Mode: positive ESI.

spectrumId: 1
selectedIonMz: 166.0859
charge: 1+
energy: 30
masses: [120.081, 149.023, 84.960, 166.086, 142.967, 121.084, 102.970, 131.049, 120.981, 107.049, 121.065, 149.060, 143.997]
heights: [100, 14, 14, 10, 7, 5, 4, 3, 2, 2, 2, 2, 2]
ann: ["C8H10N+ (loss of CH2O2)", null, null, "precursor", null, null, null, null, null, null, null, null, null]
-> Composition C9H12NO2+; not identified further. Possibly formed in the source. Retention time: 8.3 min.

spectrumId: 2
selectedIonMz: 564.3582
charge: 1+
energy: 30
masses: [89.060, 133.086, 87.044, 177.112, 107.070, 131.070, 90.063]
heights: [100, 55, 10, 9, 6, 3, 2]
ann: ["C4H9O2+", "C6H13O3+", "C4H7O2+", "C8H17O4+", null, "C6H11O3+", null]
-> C24H50O13, [M+NH4]+: dodecaethylene glycol or an isomer (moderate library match). OCCOCCOCCOCCOCCOCCOCCOCCOCCOCCOCCOCCO. Retention time: 8.3 min.

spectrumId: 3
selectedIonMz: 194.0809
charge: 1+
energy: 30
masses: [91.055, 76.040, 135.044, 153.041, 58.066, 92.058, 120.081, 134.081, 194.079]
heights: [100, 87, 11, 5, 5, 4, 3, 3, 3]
ann: ["C7H7+ benzyl/tropylium", "C2H6NO2+ (loss of C8H6O)", "C8H7O2+ (loss of C2H5NO)", null, "C3H8N+ (loss of C7H4O3)", null, null, null, "precursor"]
-> C10H11NO3, seen as [M+H]+; assigned to Phenylacetylglycine, O=C(O)CNC(=O)Cc1ccccc1. Retention time: 8.3 min.
Chance of each structure for C10H11NO3 [M+H]+: Phenylacetylglycine, O=C(O)CNC(=O)Cc1ccccc1 0.93; none of these 0.07

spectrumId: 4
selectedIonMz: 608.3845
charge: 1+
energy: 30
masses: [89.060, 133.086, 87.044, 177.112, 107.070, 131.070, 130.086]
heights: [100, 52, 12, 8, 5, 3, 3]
ann: ["C4H9O2+", "C6H13O3+", "C4H7O2+", "C8H17O4+", null, null, null]
-> C26H54O14, [M+NH4]+: HO-PEG13-OH or an isomer (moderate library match). OCCOCCOCCOCCOCCOCCOCCOCCOCCOCCOCCOCCOCCO. Retention time: 8.5 min.

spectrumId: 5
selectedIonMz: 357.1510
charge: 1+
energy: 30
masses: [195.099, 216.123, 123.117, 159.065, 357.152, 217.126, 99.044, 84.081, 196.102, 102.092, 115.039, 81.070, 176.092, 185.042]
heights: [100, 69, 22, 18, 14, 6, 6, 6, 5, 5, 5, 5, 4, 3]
ann: ["C9H16NaO3+ (loss of C6H10O5)", null, "C9H15+", "C7H11O4+ (loss of C8H15NaO4)", "precursor", null, "C5H7O2+", null, null, null, "C5H7O3+", "C6H9+", null, null]
-> Ion C15H26NaO8+, likely [M+Na]+ of C15H26O8; structure open. Retention time: 8.5 min.

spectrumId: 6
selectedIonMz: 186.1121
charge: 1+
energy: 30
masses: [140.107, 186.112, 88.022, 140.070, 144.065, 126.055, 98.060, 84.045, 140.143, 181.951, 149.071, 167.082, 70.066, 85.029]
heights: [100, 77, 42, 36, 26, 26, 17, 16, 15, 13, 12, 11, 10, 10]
ann: ["C8H14NO+ (loss of CH2O2)", "precursor", null, "C7H10NO2+ (loss of C2H6O)", "C6H10NO3+ (loss of C3H6)", "C6H8NO2+ (loss of C3H8O)", "C5H8NO+ (loss of C4H8O2)", "C4H6NO+ (loss of C5H10O2)", null, null, null, null, "C4H8N+ (loss of C5H8O3)", "C4H5O2+ (loss of C5H11NO)"]
-> Composition C9H16NO3+; not identified further. Retention time: 8.5 min.

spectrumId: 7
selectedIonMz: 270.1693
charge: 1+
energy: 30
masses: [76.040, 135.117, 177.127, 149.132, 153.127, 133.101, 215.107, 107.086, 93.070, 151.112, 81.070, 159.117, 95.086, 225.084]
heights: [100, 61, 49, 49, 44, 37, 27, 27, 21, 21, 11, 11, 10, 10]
ann: ["C2H6NO2+ (loss of C12H18O2)", "C10H15+ (loss of C4H9NO4)", "C12H17O+ (loss of C2H7NO3)", "C11H17+ (loss of C3H7NO4)", "C10H17O+ (loss of C4H7NO3)", "C10H13+ (loss of C4H11NO4)", null, "C8H11+ (loss of C6H13NO4)", "C7H9+ (loss of C7H15NO4)", "C10H15O+ (loss of C4H9NO3)", "C6H9+ (loss of C8H15NO4)", "C12H15+ (loss of C2H9NO4)", "C7H11+ (loss of C7H13NO4)", null]
-> Composition C14H24NO4+; not identified further. Class: Carboxylic acids and derivatives. Retention time: 8.5 min.
Chance of each structure for C14H23NO4 [M+H]+: CCCCCC1C(=O)CCC1CC(=O)NCC(=O)O (in silico) 0.12; none of these 0.88

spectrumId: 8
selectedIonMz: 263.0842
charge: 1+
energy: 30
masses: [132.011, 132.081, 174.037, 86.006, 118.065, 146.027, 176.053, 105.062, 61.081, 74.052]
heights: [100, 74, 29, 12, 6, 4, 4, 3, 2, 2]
ann: ["C4H6NO2S+ (loss of C9H9N)", "C9H10N+ (loss of C4H5NO2S)", "C10H8NS+ (loss of C3H7NO2)", "C3H4NS+ (loss of C10H11NO2)", "C8H8N+ (loss of C5H7NO2S)", null, null, null, null, null]
-> Composition C13H15N2O2S+; not identified further. Class: Carboxylic acids and derivatives. Retention time: 8.6 min.

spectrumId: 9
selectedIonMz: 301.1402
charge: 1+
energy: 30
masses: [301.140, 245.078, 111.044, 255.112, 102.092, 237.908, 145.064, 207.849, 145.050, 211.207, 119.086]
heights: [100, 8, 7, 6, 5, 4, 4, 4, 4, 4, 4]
ann: ["precursor", "C12H14NaO4+ (loss of C4H8)", "C6H7O2+ (loss of C10H15NaO2)", null, null, null, "C10H9O+ (loss of C6H13NaO3)", null, "C6H9O4+ (loss of C10H13Na)", null, "C9H11+ (loss of C7H11NaO4)"]
-> Composition C16H22NaO4+; not identified further. Retention time: 8.6 min.
Chance of each structure for C16H22O4 [M+Na]+: Dibutyl phthalate, CCCCOC(=O)c1ccccc1C(=O)OCCCC 0.30; none of these 0.70

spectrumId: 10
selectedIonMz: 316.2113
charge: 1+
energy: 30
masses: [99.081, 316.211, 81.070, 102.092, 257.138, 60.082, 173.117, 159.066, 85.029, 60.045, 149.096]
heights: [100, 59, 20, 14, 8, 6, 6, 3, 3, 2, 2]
ann: ["C6H11O+", "precursor", "C6H9+", "C5H12NO+", "C13H21O5+ (loss of C3H9N)", "C3H10N+", "C9H17O3+ (loss of C7H13NO2)", null, null, null, null]
-> Composition C16H30NO5+; not identified further. Retention time: 8.6 min.

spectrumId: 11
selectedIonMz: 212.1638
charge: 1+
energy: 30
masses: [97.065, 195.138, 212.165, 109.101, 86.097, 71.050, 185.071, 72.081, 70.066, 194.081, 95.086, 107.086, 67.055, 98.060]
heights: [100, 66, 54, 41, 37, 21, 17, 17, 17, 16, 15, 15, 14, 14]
ann: ["C6H9O+ (loss of C6H13NO)", "C12H19O2+ (loss of NH3)", "precursor", "C8H13+ (loss of C4H9NO2)", "C5H12N+ (loss of C7H10O2)", "C4H7O+ (loss of C8H15NO)", null, "C4H10N+ (loss of C8H12O2)", "C4H8N+ (loss of C8H14O2)", null, "C7H11+ (loss of C5H11NO2)", "C8H11+ (loss of C4H11NO2)", "C5H7+ (loss of C7H15NO2)", "C5H8NO+ (loss of C7H14O)"]
-> Composition C12H22NO2+; not identified further. Retention time: 8.6 min.

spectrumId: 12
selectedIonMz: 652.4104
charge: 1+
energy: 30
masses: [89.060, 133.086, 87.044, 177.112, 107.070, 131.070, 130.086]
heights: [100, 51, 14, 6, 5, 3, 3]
ann: ["C4H9O2+", "C6H13O3+", "C4H7O2+", "C8H17O4+", null, "C6H11O3+", null]
-> Formula C28H58O15, ion [M+NH4]+. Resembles HO-PEG14-OH (C(COCCOCCOCCOCCOCCOCCO)OCCOCCOCCOCCOCCOCCOCCO) but not peak for peak; possibly an isomer. Retention time: 8.6 min.

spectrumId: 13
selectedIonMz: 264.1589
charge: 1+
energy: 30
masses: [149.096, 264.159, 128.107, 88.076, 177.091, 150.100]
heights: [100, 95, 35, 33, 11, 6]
ann: ["C10H13O+ (loss of C5H9NO2)", "precursor", "C7H14NO+ (loss of C8H8O2)", "C4H10NO+ (loss of C11H12O2)", "C11H13O2+ (loss of C4H9NO)", null]
-> Composition C15H22NO3+; not identified further. Retention time: 8.7 min.

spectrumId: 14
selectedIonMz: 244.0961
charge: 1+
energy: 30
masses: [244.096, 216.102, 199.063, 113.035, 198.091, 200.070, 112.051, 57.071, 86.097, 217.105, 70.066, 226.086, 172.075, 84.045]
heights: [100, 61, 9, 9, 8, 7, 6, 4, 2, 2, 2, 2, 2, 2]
ann: ["precursor", "C13H14NO2+ (loss of CO)", "C12H9NO2+•", null, "C13H12NO+ (loss of CH2O2)", "C12H10NO2+ (loss of C2H4O)", null, "C4H9+ (loss of C10H5NO3)", null, null, null, null, null, null]
-> Ion C14H14NO3+, likely [M+H]+ of C14H13NO3; structure open. Retention time: 8.7 min.
Chance of each structure for C14H13NO3 [M+H]+: 9-(2-hydroxyethyl)carbazole-3,6-diol, OCCn1c2ccc(O)cc2c2cc(O)ccc21 0.21; 9-(2-hydroxyethyl)carbazole-2,7-diol, OCCn1c2cc(O)ccc2c2ccc(O)cc21 0.14; 9-(2-hydroxyethyl)carbazole-2,3-diol, OCCn1c2ccccc2c2cc(O)c(O)cc21 0.11; 9-(2-hydroxyethyl)carbazole-3,4-diol, OCCn1c2ccccc2c2c(O)c(O)ccc21 0.05; 9-(2-hydroxyethyl)carbazole-4,5-diol, OCCn1c2cccc(O)c2c2c(O)cccc21 0.03; none of these 0.46

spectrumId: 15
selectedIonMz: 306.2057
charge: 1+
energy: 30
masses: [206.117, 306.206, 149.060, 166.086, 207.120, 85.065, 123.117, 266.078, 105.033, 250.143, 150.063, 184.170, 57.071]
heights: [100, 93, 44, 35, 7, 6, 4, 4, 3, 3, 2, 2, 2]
ann: ["C12H16NO2+ (loss of C6H12O)", "precursor", "C9H9O2+ (loss of C9H19NO)", "C9H12NO2+ (loss of C9H16O)", null, "C5H9O+", "C9H15+ (loss of C9H13NO3)", null, null, null, null, null, null]
-> Composition C18H28NO3+; not identified further. Class: Benzene and substituted derivatives. Retention time: 8.7 min.

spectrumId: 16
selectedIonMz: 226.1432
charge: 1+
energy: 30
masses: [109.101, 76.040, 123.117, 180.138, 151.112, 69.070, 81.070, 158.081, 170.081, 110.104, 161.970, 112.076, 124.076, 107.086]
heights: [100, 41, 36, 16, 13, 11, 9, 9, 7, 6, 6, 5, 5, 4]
ann: ["C8H13+ (loss of C4H7NO3)", "C2H6NO2+ (loss of C10H14O)", "C9H15+ (loss of C3H5NO3)", "C11H18NO+ (loss of CH2O2)", "C10H15O+ (loss of C2H5NO2)", "C5H9+ (loss of C7H11NO3)", "C6H9+ (loss of C6H11NO3)", "C7H12NO3+ (loss of C5H8)", "C8H12NO3+ (loss of C4H8)", null, null, "C6H10NO+ (loss of C6H10O2)", "C7H10NO+ (loss of C5H10O2)", "C8H11+ (loss of C4H9NO3)"]
-> Composition C12H20NO3+; not identified further. Class: Carboxylic acids and derivatives. Retention time: 8.7 min.

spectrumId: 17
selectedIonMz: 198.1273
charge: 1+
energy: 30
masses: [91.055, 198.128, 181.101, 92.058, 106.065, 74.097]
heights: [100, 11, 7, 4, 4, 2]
ann: ["C7H7+ (loss of C7H9N)", "precursor", "C14H13+ (loss of NH3)", null, "C7H8N+ (loss of C7H8)", null]
-> Composition C14H16N+; not identified further. Class: Benzene and substituted derivatives. Retention time: 8.8 min.

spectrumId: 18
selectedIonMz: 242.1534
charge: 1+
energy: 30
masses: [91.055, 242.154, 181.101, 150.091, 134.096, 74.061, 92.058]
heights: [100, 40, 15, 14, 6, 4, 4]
ann: ["C7H7+ (loss of C9H13NO)", "precursor", "C14H13+ (loss of C2H7NO)", "C9H12NO+ (loss of C7H8)", "C9H12N+ (loss of C7H8O)", null, null]
-> Composition C16H20NO+; not identified further. Retention time: 8.8 min.

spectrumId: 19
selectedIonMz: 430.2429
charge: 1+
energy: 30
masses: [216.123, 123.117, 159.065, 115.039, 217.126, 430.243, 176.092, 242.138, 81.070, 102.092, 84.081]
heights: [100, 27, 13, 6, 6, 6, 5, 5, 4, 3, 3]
ann: ["C10H18NO4+", "C9H15+", "C7H11O4+", "C5H7O3+", null, "precursor", "C7H14NO4+", "C12H20NO4+ (loss of C9H16O4)", null, null, null]
-> Composition C21H36NO8+; not identified further. Class: Carboxylic acids and derivatives. Retention time: 9.0 min.

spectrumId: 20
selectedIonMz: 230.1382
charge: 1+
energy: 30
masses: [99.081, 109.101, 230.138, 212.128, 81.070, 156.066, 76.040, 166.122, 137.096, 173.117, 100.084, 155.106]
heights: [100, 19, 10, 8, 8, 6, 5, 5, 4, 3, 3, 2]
ann: ["C6H11O+ (loss of C5H9NO3)", "C8H13+ (loss of C3H7NO4)", "precursor", "C11H18NO3+ (loss of H2O)", "C6H9+ (loss of C5H11NO4)", "C7H10NO3+ (loss of C4H10O)", "C2H6NO2+ (loss of C9H14O2)", "C10H16NO+ (loss of CH2O2 + H2O)", "C9H13O+ (loss of C2H7NO3)", null, null, null]
-> Composition C11H20NO4+; not identified further. Class: Carboxylic acids and derivatives. Retention time: 9.0 min.

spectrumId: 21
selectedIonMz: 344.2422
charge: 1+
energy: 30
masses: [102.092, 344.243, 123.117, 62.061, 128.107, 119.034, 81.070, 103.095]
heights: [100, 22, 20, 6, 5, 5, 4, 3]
ann: ["C5H12NO+", "precursor", "C9H15+", "C2H8NO+", "C7H14NO+", "C4H7O4+", null, null]
-> Ion C18H34NO5+, likely [M+H]+ of C18H33NO5; structure open. Class: Fatty Acyls. Retention time: 9.0 min.
Chance of each structure for C18H33NO5 [M+H]+: CCCOC(=O)CCC(=O)OC1CC(C)(C)N(CCO)C(C)(C)C1 (in silico) 0.07; CC(C)OC(=O)CCC(=O)OC1CC(C)(C)N(CCO)C(C)(C)C1 (in silico) 0.04; none of these 0.89

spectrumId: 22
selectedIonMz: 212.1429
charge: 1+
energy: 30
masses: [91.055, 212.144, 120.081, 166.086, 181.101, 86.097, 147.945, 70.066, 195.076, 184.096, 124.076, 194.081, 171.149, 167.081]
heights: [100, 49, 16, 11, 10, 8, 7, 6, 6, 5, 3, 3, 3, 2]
ann: ["C7H7+ (loss of C8H11N)", "precursor", "C8H10N+ (loss of C7H8)", null, "C14H13+ (loss of CH5N)", "C5H12N+ (loss of C10H6)", null, "C4H8N+ (loss of C11H10)", null, null, null, null, null, null]
-> Ion C15H18N+, likely [M+H]+ of C15H17N; structure open. Class: Benzene and substituted derivatives. Retention time: 9.1 min.
Chance of each structure for C15H17N [M+H]+: dibemethine, CN(Cc1ccccc1)Cc1ccccc1 0.44; none of these 0.56

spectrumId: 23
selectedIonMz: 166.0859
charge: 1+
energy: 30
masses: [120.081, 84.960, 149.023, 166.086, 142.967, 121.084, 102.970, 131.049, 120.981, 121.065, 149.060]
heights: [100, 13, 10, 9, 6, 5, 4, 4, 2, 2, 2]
ann: ["C8H10N+ (loss of CH2O2)", null, null, "precursor", null, null, null, null, null, null, null]
-> Composition C9H12NO2+; not identified further. Possibly formed in the source. Retention time: 9.1 min.

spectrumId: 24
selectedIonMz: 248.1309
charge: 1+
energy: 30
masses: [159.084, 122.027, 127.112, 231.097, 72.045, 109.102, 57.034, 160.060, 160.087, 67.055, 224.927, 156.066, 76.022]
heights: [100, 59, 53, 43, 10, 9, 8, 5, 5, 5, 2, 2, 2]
ann: ["C8H15OS+ (loss of C3H7NO2)", "C3H8NO2S+ (loss of C8H14O)", "C8H15O+ (loss of C3H7NO2S)", null, "C3H6NO+ (loss of C8H16O2S)", "C8H13+ (loss of C3H9NO3S)", "C3H5O+ (loss of C8H17NO2S)", null, null, "C5H7+ (loss of C6H15NO3S)", null, null, null]
-> Ion C11H22NO3S+, likely [M+H]+ of C11H21NO3S; structure open. Class: Carboxylic acids and derivatives. Retention time: 9.2 min.
Chance of each structure for C11H21NO3S [M+H]+: CCCCCC(=O)CCSCC(N)C(=O)O (in silico) 0.10; none of these 0.90

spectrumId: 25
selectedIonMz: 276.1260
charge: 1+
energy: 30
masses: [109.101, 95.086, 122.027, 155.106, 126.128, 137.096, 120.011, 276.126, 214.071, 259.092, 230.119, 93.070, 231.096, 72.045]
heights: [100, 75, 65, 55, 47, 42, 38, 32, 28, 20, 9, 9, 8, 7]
ann: ["C8H13+ (loss of C4H9NO4S)", "C7H11+ (loss of C5H11NO4S)", "C3H8NO2S+ (loss of C9H14O2)", "C9H15O2+ (loss of C3H7NO2S)", "C8H16N+ (loss of C4H6O4S)", "C9H13O+ (loss of C3H9NO3S)", "C3H6NO2S+ (loss of C9H16O2)", "precursor", null, null, null, "C7H9+ (loss of C5H13NO4S)", null, "C3H6NO+"]
-> Ion C12H22NO4S+, likely [M+H]+ of C12H21NO4S; structure open. Class: Carboxylic acids and derivatives. Retention time: 9.2 min.

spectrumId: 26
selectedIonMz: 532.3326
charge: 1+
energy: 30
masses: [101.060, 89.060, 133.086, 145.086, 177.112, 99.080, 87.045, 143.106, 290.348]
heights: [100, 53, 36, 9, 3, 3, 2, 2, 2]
ann: ["C5H9O2+", "C4H9O2+", "C6H13O3+", "C7H13O3+", null, null, null, null, null]
-> Ion C23H50NO12+, likely [M+NH4]+ of C23H46O12; structure open. Retention time: 9.2 min.
Chance of each structure for C23H46O12 [M+NH4]+: COC(=O)CCCOCCOCCOCCOCCOCCOCCOCCOCCOCCO (in silico) 0.04; CCOC(=O)CCOCCOCCOCCOCCOCCOCCOCCOCCOCCO 0.04; OCCOCCOCCOCCOCCOCCOCCOCCOCCOCCOCC1CO1 0.03; none of these 0.89

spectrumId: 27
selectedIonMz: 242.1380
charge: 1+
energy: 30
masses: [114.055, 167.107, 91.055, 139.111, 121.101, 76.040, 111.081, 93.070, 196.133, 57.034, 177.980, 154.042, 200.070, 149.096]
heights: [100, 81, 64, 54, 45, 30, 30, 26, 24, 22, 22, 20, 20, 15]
ann: ["C5H8NO2+ (loss of C7H12O2)", "C10H15O2+ (loss of C2H5NO2)", "C7H7+ (loss of C5H13NO4)", "C9H15O+ (loss of C3H5NO3)", "C9H13+ (loss of C3H7NO4)", "C2H6NO2+ (loss of C10H14O2)", "C7H11O+ (loss of C5H9NO3)", "C7H9+ (loss of C5H11NO4)", "C11H18NO2+ (loss of CH2O2)", "C3H5O+ (loss of C9H15NO3)", null, null, null, "C10H13O+ (loss of C2H7NO3)"]
-> Ion C12H20NO4+, likely [M+H]+ of C12H19NO4; structure open. Class: Carboxylic acids and derivatives. Retention time: 9.2 min.

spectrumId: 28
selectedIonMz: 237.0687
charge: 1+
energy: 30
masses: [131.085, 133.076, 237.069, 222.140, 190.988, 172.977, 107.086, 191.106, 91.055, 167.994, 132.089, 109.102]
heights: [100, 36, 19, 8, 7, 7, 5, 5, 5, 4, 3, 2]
ann: ["C10H11+ (loss of CH2N2O2S)", "C8H9N2+ (loss of C3H4O2S)", "precursor", null, null, null, "C8H11+ (loss of C3H2N2O2S)", null, "C7H7+ (loss of C4H6N2O2S)", null, null, null]
-> Ion C11H13N2O2S+, likely [M+H]+ of C11H12N2O2S; structure open. Retention time: 9.3 min.

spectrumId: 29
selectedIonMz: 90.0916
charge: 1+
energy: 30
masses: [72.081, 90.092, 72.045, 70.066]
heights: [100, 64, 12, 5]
ann: ["C4H10N+ (loss of H2O)", "precursor", null, null]
-> Ion C4H12NO+, likely [M+H]+ of C4H11NO; structure open. Class: Organonitrogen compounds. Retention time: 9.4 min.
Chance of each structure for C4H11NO [M+H]+: Dimethylethanolamine, CN(C)CCO 0.46; none of these 0.54

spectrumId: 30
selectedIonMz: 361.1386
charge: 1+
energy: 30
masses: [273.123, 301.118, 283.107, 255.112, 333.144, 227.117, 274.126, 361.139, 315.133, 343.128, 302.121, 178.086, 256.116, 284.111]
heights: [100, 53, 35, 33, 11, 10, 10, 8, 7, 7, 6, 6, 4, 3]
ann: ["C15H17N2O3+ (loss of C3H4O3)", "C16H17N2O4+ (loss of C2H4O2)", "C16H15N2O3+ (loss of C2H6O3)", "C15H15N2O2+ (loss of C3H6O4)", "C17H21N2O5+ (loss of CO)", "C14H15N2O+ (loss of C4H6O5)", null, "precursor", "C17H19N2O4+ (loss of CH2O2)", "C18H19N2O5+ (loss of H2O)", null, "C10H12NO2+ (loss of C8H9NO4)", null, null]
-> Ion C18H21N2O6+, likely [M+H]+ of C18H20N2O6; structure open. Retention time: 9.4 min.
Chance of each structure for C18H20N2O6 [M+H]+: CC1=C(CCC(=O)O)C(=Cc2[nH]c(C=O)c(C)c2CCC(=O)O)NC1=O (in silico) 0.09; Cc1c(-c2[nH]c(C=O)c(CCC(=O)O)c2C)[nH]c(C=O)c1CCC(=O)O (in silico) 0.03; Cc1c(C=O)[nH]c(-c2[nH]c(C=O)c(C)c2CCC(=O)O)c1CCC(=O)O (in silico) 0.03; none of these 0.85

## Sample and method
Species: Mus musculus
Instrument: Thermo Q Exactive Orbitrap
Treatment: unilateral ischemia-reperfusion (UIR)
Strain: C57BL/6
Material: kidney
Time: day 21 after surgery
Method: positive mode
Run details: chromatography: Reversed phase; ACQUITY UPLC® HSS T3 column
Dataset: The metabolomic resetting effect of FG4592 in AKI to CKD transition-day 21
